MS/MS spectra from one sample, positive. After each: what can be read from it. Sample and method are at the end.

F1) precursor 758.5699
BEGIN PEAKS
- 758.570 (100) [precursor];
- 184.072 (27) [C5H15NO4P+];
- 579.534 (23) [C37H71O4+];
- 550.629 (13);
- 694.543 (4) [C37H77NO8P+ (loss of C5H4)];
- 617.586 (3) [C41H77O3+];
- 679.597 (2);
- 756.128 (1)
END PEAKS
Level 3: PC 34:2 | C42H80NO8P | [M+H]+. Observed at 8.2 min.

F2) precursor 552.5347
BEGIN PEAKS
- 534.526 (100) [C35H68NO2+ (loss of H2O)];
- 264.269 (89) [C18H34N+];
- 552.536 (16) [precursor];
- 282.280 (12) [C18H36NO+];
- 516.515 (10) [C35H66NO+ (loss of 2 H2O)];
- 252.269 (7) [C17H34N+]
END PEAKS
ceramide; Cer 18:1;O2/17:0; C35H69NO3; [M+H]+. Observed at 7.1 min.

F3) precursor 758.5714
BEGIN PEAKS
- 758.570 (100) [precursor];
- 735.568 (53);
- 184.073 (28) [C5H15NO4P+];
- 369.352 (6) [C27H45+];
- 367.225 (6);
- 730.614 (5);
- 726.667 (3);
- 565.519 (2)
END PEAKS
Level 3: PC 34:2 | C42H80NO8P | [M+H]+. Observed at 9.7 min.

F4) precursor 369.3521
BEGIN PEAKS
- 369.353 (100) [precursor];
- 147.117 (17) [C11H15+];
- 161.132 (17) [C12H17+];
- 135.117 (10) [C10H15+];
- 175.148 (7) [C13H19+];
- 133.101 (6) [C10H13+];
- 149.132 (6) [C11H17+];
- 119.086 (5) [C9H11+];
- 215.179 (5) [C16H23+];
- 95.087 (4) [C7H11+];
- 243.211 (4) [C18H27+];
- 81.071 (4) [C6H9+];
- 109.102 (4) [C8H13+];
- 121.101 (4) [C9H13+]
END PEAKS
The ion is C27H45+. Class: Steroids and steroid derivatives. Possibly formed in the source. (p = 1.00). Observed at 10.6 min.

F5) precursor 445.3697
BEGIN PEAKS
- 445.367 (100) [precursor];
- 383.329 (74) [C27H43O+ (loss of C2H6O2)];
- 417.374 (21) [C28H49O2+ (loss of CO)];
- 427.354 (14) [C29H47O2+ (loss of H2O)];
- 139.075 (11) [C8H11O2+];
- 383.364 (10);
- 403.354 (9) [C27H47O2+ (loss of C2H2O)];
- 399.362 (9) [C28H47O+ (loss of CH2O2)];
- 385.347 (9) [C27H45O+ (loss of C2H4O2)];
- 137.059 (7) [C8H9O2+];
- 307.299 (6) [C21H39O+];
- 204.130 (5);
- 428.387 (5);
- 316.258 (5)
END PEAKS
The ion is C29H49O3+. (p = 0.98). Observed at 11.6 min.

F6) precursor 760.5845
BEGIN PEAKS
- 760.585 (100) [precursor];
- 184.073 (27) [C5H15NO4P+];
- 369.352 (16) [C27H45+];
- 722.610 (11);
- 735.737 (7);
- 735.568 (5);
- 670.611 (4);
- 299.062 (3);
- 687.568 (3) [C40H80O6P+ (loss of C2H3NO2)];
- 505.106 (3);
- 735.617 (3);
- 722.502 (2);
- 619.607 (2) [C41H79O3+];
- 663.458 (2)
END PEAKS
PC 34:1, C42H82NO8P, [M+H]+; phosphatidylcholine by its class-specific fragments. Sum composition; the individual chains are not resolved. Observed at 8.6 min.

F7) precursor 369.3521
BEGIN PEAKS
- 369.352 (100) [precursor];
- 147.117 (18) [C11H15+];
- 161.131 (14);
- 135.117 (8) [C10H15+];
- 133.100 (8) [C10H13+];
- 175.150 (8);
- 243.207 (6);
- 119.086 (5) [C9H11+];
- 324.319 (5);
- 219.211 (4) [C16H27+];
- 273.261 (4);
- 205.195 (4) [C15H25+];
- 149.132 (4) [C11H17+];
- 215.178 (4) [C16H23+]
END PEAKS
The ion is C27H45+. Class: Steroids and steroid derivatives. Possibly formed in the source. (p = 1.00). Observed at 9.5 min.

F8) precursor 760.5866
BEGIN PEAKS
- 760.584 (100) [precursor];
- 184.072 (24) [C5H15NO4P+];
- 717.598 (15);
- 753.671 (5);
- 740.667 (3);
- 753.710 (2);
- 740.693 (1);
- 740.606 (1);
- 753.581 (1);
- 185.076 (1);
- 478.369 (1)
END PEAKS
PC 34:1, C42H82NO8P, [M+H]+; phosphatidylcholine by its class-specific fragments. Sum composition; the individual chains are not resolved. Observed at 9.6 min.

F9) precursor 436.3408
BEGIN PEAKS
- 149.022 (100) [C8H5O3+];
- 436.344 (97) [precursor];
- 391.285 (54) [C24H39O4+ (loss of C2H7N)];
- 167.034 (33) [C8H7O4+];
- 227.181 (10) [C17H23+];
- 261.154 (7);
- 279.178 (5);
- 222.905 (5);
- 88.114 (4);
- 179.056 (4);
- 71.086 (4);
- 263.942 (4);
- 279.157 (3)
END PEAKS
C26H46NO4+; most likely C26H42O4 as [M+NH4]+. No structure assigned. Class: Benzene and substituted derivatives. (p = 0.92). Observed at 11.4 min.

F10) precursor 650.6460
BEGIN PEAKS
- 632.635 (100) [C42H82NO2+ (loss of H2O)];
- 264.269 (40) [C18H34N+];
- 650.645 (20) [precursor];
- 614.624 (9) [C42H80NO+ (loss of 2 H2O)];
- 282.279 (6) [C18H36NO+];
- 252.268 (3);
- 647.558 (3)
END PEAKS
ceramide; Cer 18:1;O2/24:0; C42H83NO3; [M+H]+. Double-bond positions are not determined. Observed at 8.9 min.

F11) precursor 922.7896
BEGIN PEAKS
- 922.783 (100) [precursor];
- 601.517 (85) [C39H69O4+];
- 905.759 (47) [C59H101O6+ (loss of NH3)];
- 623.503 (47) [C41H67O4+];
- 625.519 (40) [C41H69O4+];
- 287.237 (12) [C20H31O+];
- 339.290 (10) [C21H39O3+];
- 337.274 (10) [C21H37O3+];
- 269.227 (8) [C20H29+];
- 599.504 (8) [C39H67O4+];
- 203.179 (6) [C15H23+];
- 919.828 (5);
- 887.749 (5) [C59H99O5+ (loss of H2O + NH3)];
- 575.503 (5) [C37H67O4+]
END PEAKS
Lipid: TG 56:7 (C59H100O6, [M+NH4]+). Observed at 10.2 min.

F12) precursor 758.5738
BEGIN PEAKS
- 758.570 (100) [precursor];
- 184.072 (30) [C5H15NO4P+];
- 369.351 (23) [C27H45+];
- 746.680 (5);
- 666.616 (2);
- 746.603 (1);
- 756.120 (1)
END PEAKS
Level 3: PC 34:2 | C42H80NO8P | [M+H]+. Observed at 11.2 min.

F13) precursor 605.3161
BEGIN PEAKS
- 605.317 (100) [precursor];
- 279.115 (15);
- 335.179 (11) [C19H28O3P+];
- 271.206 (5) [C19H27O+];
- 223.052 (4) [C11H12O3P+];
- 549.254 (3);
- 297.126 (2);
- 215.143 (2) [C15H19O+];
- 493.191 (2);
- 343.087 (2);
- 241.062 (1);
- 361.098 (1);
- 243.175 (1) [C17H23O+];
- 213.163 (1) [C16H21+]
END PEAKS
Neutral formula C33H50O6P2 ([M+H]+); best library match Bis (2,4-di-tert-butylphenyl) pentaerythritol diphosphite, SMILES CC(C)(C)c1ccc(OP2OCC3(CO2)COP(Oc2ccc(C(C)(C)C)cc2C(C)(C)C)OC3)c(C(C)(C)C)c1. Observed at 7.5 min.

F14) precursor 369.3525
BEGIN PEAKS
- 369.353 (100) [precursor];
- 161.133 (14) [C12H17+];
- 147.117 (13) [C11H15+];
- 135.117 (7) [C10H15+];
- 175.148 (6) [C13H19+];
- 149.132 (6) [C11H17+];
- 243.211 (5) [C18H27+];
- 215.179 (5) [C16H23+];
- 259.243 (4) [C19H31+];
- 257.227 (4) [C19H29+];
- 133.101 (4) [C10H13+];
- 287.273 (4) [C21H35+ (loss of C6H10)];
- 203.180 (3) [C15H23+];
- 189.164 (3) [C14H21+]
END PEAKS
The ion is C27H45+. Class: Steroids and steroid derivatives. Possibly formed in the source. (p = 1.00). Observed at 11.0 min.

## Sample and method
Organism or sample type: Mus musculus
This injection: treatment: maternal Western diet plus BPA; material: plasma; time: 10 months
Project: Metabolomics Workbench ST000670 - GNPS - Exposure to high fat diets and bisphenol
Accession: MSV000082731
